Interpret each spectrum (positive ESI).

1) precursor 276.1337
84.9597=4|87.0553=5 (C3H7N2O+ (C11H11NO2 lost))|91.0543=2|93.0698=6 (C7H9+ (C7H9N3O3 lost))|105.0697=2|107.0851=2|115.0498=2|117.0698=8 (C9H9+ (C5H9N3O3 lost))|121.0644=3 (C8H9O+ (C6H9N3O2 lost))|134.0964=78 (C9H12N+ (C5H6N2O3 lost))|135.0807=12 (C9H11O+ (C5H7N3O2 lost))|135.0998=3|153.0910=2|163.0751=17 (C10H11O2+ (C4H7N3O lost))|171.0481=2|181.0861=12 (C10H13O3+ (C4H5N3 lost))|197.8916=2|199.0964=9|204.9325=2|209.0112=2|210.9501=2|212.9468=2|248.1400=3 (C13H18N3O2+ (CO lost))|253.8802=3|258.1269=2|259.0983=15|276.1337=100 (C14H18N3O3+ precursor)
Result: Formula C14H17N3O3 ([M+H]+), rings plus double bonds: 8. No structure assigned. Eluted at 151 s.

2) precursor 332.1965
105.0336=1|105.0699=12 (C8H9+)|122.0839=6|124.0870=4|131.0856=6 (C10H11+)|135.0023=4|136.0869=3|149.0598=13 (C9H9O2+ (C9H17N3O lost))|151.1102=4|182.0924=5 (C8H12N3O2+ (C10H14O lost))|195.0999=3|241.1569=3|254.1650=27 (C16H20N3+ (C2H6O3 lost))|255.1669=2|300.1700=100 (C17H22N3O2+ (CH4O lost))|301.1734=12
Result: Level 4: C18H25N3O3 | [M+H]+. Eluted at 227 s.

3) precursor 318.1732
55.0548=6 (C4H7+)|67.0546=18 (C5H7+)|69.0702=60 (C5H9+)|77.0058=5 (C2H5OS+)|81.0700=56 (C6H9+)|83.0857=7 (C6H11+)|85.0109=11 (C4H5S+)|88.0394=79 (C3H6NO2+)|93.0698=13 (C7H9+)|95.0855=74 (C7H11+)|97.0650=12 (C6H9O+)|97.1012=5 (C7H13+)|105.0700=10 (C8H9+)|107.0855=7 (C8H11+)|109.1014=14 (C8H13+)|111.1165=12 (C8H15+)|119.0855=26 (C9H11+ (C6H17NO4S lost))|121.1011=6 (C9H13+ (C6H15NO4S lost))|122.0268=6 (C3H8NO2S+ (C12H20O2 lost))|123.0802=5 (C8H11O+ (C7H17NO3S lost))|127.0213=35 (C6H7OS+ (C9H21NO3 lost))|133.1011=15 (C10H13+ (C5H15NO4S lost))|135.1169=15 (C10H15+ (C5H13NO4S lost))|137.1325=33 (C10H17+ (C5H11NO4S lost))|145.0319=35 (C6H9O2S+ (C9H19NO2 lost))|161.1326=46 (C12H17+ (C3H11NO4S lost))|169.1047=100 (C10H17S+ (C5H11NO4 lost))|171.1200=15 (C10H19S+ (C5H9NO4 lost))|179.1434=30 (C12H19O+ (C3H9NO3S lost))|183.1201=18 (C11H19S+ (C4H9NO4 lost))|211.1153=27 (C12H19OS+ (C3H9NO3 lost))|229.1256=75 (C12H21O2S+ (C3H7NO2 lost))|272.1679=5 (C14H26NO2S+ (CH2O2 lost))|300.1615=6 (C15H26NO3S+ (H2O lost))|301.1468=14 (C15H25O4S+ (NH3 lost))|318.1733=20 (C15H28NO4S+ precursor)
Result: Likely formula C15H27NO4S ([M+H]+, ion C15H28NO4S+). Confidence 0.75. Eluted at 259 s.
Chance of each structure for C15H27NO4S [M+H]+: 0.05 CCCCCCC=CCC(CC(=O)O)SCC(N)C(=O)O (in silico); 0.05 CCCCCCCC1CC(SCC(N)C(=O)O)CC(=O)O1 (in silico); 0.90 not listed

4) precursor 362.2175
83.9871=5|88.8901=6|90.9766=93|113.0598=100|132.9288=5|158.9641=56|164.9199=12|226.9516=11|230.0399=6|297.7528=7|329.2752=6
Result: No annotation. Eluted at 295 s.

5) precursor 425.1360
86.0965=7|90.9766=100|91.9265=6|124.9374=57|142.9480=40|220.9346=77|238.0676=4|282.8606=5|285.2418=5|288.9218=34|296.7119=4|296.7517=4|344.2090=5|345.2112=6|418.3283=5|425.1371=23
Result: No annotation. Eluted at 338 s.

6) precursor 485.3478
55.0040=4|57.0599=4|59.0611=4 (C2H7N2+)|59.9104=4|60.0561=59|70.0654=56 (C4H8N+)|72.1031=4|80.8904=5|97.0414=4|105.0698=6 (C8H9+)|112.0869=19 (C5H10N3+)|114.0560=5|115.0863=6 (C5H11N2O+)|116.0705=37 (C5H10NO2+)|119.0492=6 (C8H7O+)|150.0004=5|158.0927=77 (C6H12N3O2+)|175.1190=62 (C6H15N4O2+)|185.1541=9 (C11H21O2+)|194.9352=9|212.8191=5|485.3488=100 (C28H45N4O3+ precursor)
Result: The ion is C28H45N4O3+. Confidence 0.99. Eluted at 338 s.

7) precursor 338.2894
55.0547=1|57.0703=14 (C4H9+)|67.0545=1|69.0701=4 (C5H9+)|71.0858=33 (C5H11+)|73.0650=4|81.0699=2|83.0856=2|85.1012=19 (C6H13+)|87.0441=1|89.0597=100|90.0631=2|95.0853=1|107.0703=7 (C4H11O3+)|127.1481=2|133.0858=35|134.0893=1|151.0965=6 (C6H15O4+ (C11H25NO lost))|171.1743=2|177.1121=10|195.1226=32 (C8H19O5+ (C9H21N lost))|196.1263=2|215.2005=5|277.2372=1|321.2632=34 (C17H37O5+ (NH3 lost))|322.2663=3
Result: Likely formula C17H36O5 ([M+NH4]+, ion C17H40NO5+). Confidence 1.00. Eluted at 355 s.
Chance of each structure for C17H36O5 [M+NH4]+: 0.29 2-[2-[2-(2-nonoxyethoxy)ethoxy]ethoxy]ethanol, CCCCCCCCCOCCOCCOCCOCCO; 0.18 2-[2-[2-[2-(7-methyloctoxy)ethoxy]ethoxy]ethoxy]ethanol, CC(C)CCCCCCOCCOCCOCCOCCO; 0.09 2-[2-[2-[2-(6-methyloctoxy)ethoxy]ethoxy]ethoxy]ethanol, CCC(C)CCCCCOCCOCCOCCOCCO; 0.44 not listed

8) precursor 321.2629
57.0703=17 (C4H9+)|69.0701=2|71.0857=38 (C5H11+)|73.0650=2|83.0860=2|85.1013=22 (C6H13+)|86.0965=2|88.9065=2|89.0597=100|90.0635=2|107.0702=6 (C4H11O3+)|133.0858=36|151.0967=3|177.1116=5|195.1225=16 (C8H19O5+ (C9H18 lost))|215.1981=2|240.0973=2|279.0798=2|321.2671=2 (C17H37O5+ precursor)
Result: The ion is C17H37O5+. Class: Organooxygen compounds. Confidence 1.00. Possibly an in-source product of scan 7. Eluted at 356 s.

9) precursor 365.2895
57.0703=10 (C4H9+)|71.0859=33 (C5H11+)|76.9506=4|83.9574=5|85.1012=27 (C6H13+)|89.0598=100 (C4H9O2+)|107.0705=6 (C4H11O3+)|128.1044=5|133.0856=42 (C6H13O3+)|239.1493=11 (C10H23O6+ (C9H18 lost))|280.1136=6|289.1206=5|322.1252=32|337.2040=7
Result: Likely formula C19H40O6 ([M+H]+, ion C19H41O6+). Class: Organooxygen compounds. Confidence 0.95. Eluted at 357 s.
Chance of each structure for C19H40O6 [M+H]+: 0.30 3,6,9,12,15-Pentaoxatetracosan-1-ol, CCCCCCCCCOCCOCCOCCOCCOCCO; 0.12 CC(C)CCCCCCOCCOCCOCCOCCOCCO; 0.04 CCCCCC(C)CCOCCOCCOCCOCCOCCO; 0.04 CCC(C)CCCCCOCCOCCOCCOCCOCCO; 0.50 not listed

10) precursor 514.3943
57.0703=13 (C4H9+)|69.0702=2|71.0858=32 (C5H11+)|73.0650=6 (C4H9O+)|83.0856=1|85.1012=19 (C6H13+)|87.0440=4|89.0597=100 (C4H9O2+)|90.0631=2|107.0703=2|117.0909=6 (C6H13O2+)|127.1480=3|131.0703=1|133.0858=48 (C6H13O3+)|134.0895=1|171.1741=3|177.1121=15 (C8H17O4+)|215.2006=8 (C13H27O2+)|221.1384=3|259.2257=4|283.1740=2|327.2013=1|371.2280=4 (C16H35O9+ (C9H21N lost))|447.3458=3|497.3679=6 (C25H53O9+ (NH3 lost))
Result: Likely formula C25H52O9 ([M+NH4]+, ion C25H56NO9+). Confidence 0.96. Eluted at 358 s.
Chance of each structure for C25H52O9 [M+NH4]+: 0.46 CCCCCCCCCOCCOCCOCCOCCOCCOCCOCCOCCO; 0.03 CC(C)CCCCCCOCCOCCOCCOCCOCCOCCOCCOCCO (in silico); 0.51 not listed

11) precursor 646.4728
57.0703=16 (C4H9+)|69.0702=2|71.0858=29 (C5H11+)|73.0651=7 (C4H9O+)|83.0854=2|85.1012=17 (C6H13+)|86.0965=3|87.0442=7 (C4H7O2+)|89.0597=100 (C4H9O2+)|91.0755=2|91.9285=3|104.1070=8|107.0705=3|117.0909=7 (C6H13O2+)|127.1485=4|133.0858=44 (C6H13O3+)|142.1535=2|171.1747=2|177.1121=18 (C8H17O4+)|215.2012=7 (C13H27O2+)|259.2256=2|447.3450=2
Result: The ion is C31H68NO12+. Confidence 1.00. Eluted at 359 s.

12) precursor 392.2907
57.0703=1|71.0859=4|90.0549=23 (C3H8NO2+)|114.0661=4|132.0766=100 (C4H10N3O2+)|133.0801=3|149.0233=20 (C8H5O3+)|150.0266=4|167.0339=2|392.2904=27 (C22H38N3O3+ precursor)
Result: Best ion formula, uncertain: C22H38N3O3+. Confidence 0.65. Eluted at 361 s.

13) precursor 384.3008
57.0452=9 (C2H5N2+)|74.0715=100|85.0645=6 (C5H9O+)|102.0915=6 (C5H12NO+)|105.0698=89 (C8H9+)|121.0646=8 (C8H9O+)|150.1937=5|150.8550=6|156.1253=6|158.8190=5|343.1930=7|384.2995=35 (C24H38N3O+ precursor)
Result: C24H38N3O+ fits the precursor and fragments; [M+H]+ of C24H37N3O. Structure not assigned. Eluted at 390 s.

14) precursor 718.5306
57.0704=22 (C4H9+)|71.0858=23 (C5H11+)|73.0650=9 (C4H9O+)|83.0857=1|85.1012=18 (C6H13+)|86.0964=2|87.0442=9 (C4H7O2+)|89.0597=100 (C4H9O2+)|90.0631=1|97.1011=3|99.1168=3|107.0704=2|117.0909=9 (C6H13O2+)|131.0703=3|133.0859=48 (C6H13O3+)|155.1794=3|161.1169=1|175.0965=1|177.1122=13 (C8H17O4+)|184.0734=25 (C9H12O4+•)|199.2056=2|221.1389=2|243.2318=4|287.2588=2|447.3486=4
Result: Likely formula C35H72O13 ([M+NH4]+, ion C35H76NO13+). Class: Organooxygen compounds. Confidence 0.99. Eluted at 401 s.
Chance of each structure for C35H72O13 [M+NH4]+: 0.48 CCCCCCCCCCCOCCOCCOCCOCCOCCOCCOCCOCCOCCOCCOCCOCCO; 0.52 not listed

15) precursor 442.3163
57.0703=7 (C4H9+)|71.0858=9 (C5H11+)|81.0699=4|84.0445=100 (C4H6NO+)|85.0286=4 (C4H5O2+)|85.1010=5 (C6H13+)|86.0968=4|90.9765=7|95.0857=5 (C7H11+)|97.0287=5 (C5H5O2+)|103.0387=19 (C4H7O3+)|109.1011=6 (C8H13+)|126.0549=37 (C6H8NO2+)|156.0658=6 (C7H10NO3+)|181.0516=4|186.0757=29 (C8H12NO4+)|204.0859=8 (C8H14NO5+)|239.2381=4|295.2277=5 (C18H31O3+ (C6H13NO3 lost))|318.7546=4|322.8753=4
Result: The ion is C24H44NO6+. Confidence 1.00. Eluted at 418 s.
Chance of each structure: 0.10 CCCCCCCCCCCCCCCC(=O)N(C(C)=O)C1C(O)OC(CO)C(O)C1O as [M+H-H2O]+ (in silico); 0.03 CCCCCCCCCCCCCCCC(=O)OCC(O)COC(=O)C1CCC(=O)N1 as [M+H]+; 0.87 not listed

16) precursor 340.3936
57.0703=8 (C4H9+)|58.0656=1|71.0858=5 (C5H11+)|184.2059=2|186.2216=87 (C12H28N+ (C11H22 lost))|187.2251=6|340.3940=100 (C23H50N+ precursor)
Result: The ion is C23H50N+. Confidence 1.00. Eluted at 443 s.

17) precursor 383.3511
57.0705=2|67.0544=13 (C5H7+)|81.0697=3|109.1013=100 (C8H13+)|110.1050=2|127.1119=2|162.9806=2|172.9533=2|199.8410=2|296.8930=2|325.3105=10 (C21H41O2+ (C3H6O lost))
Result: The ion is C24H47O3+. Confidence 1.00. Eluted at 510 s.
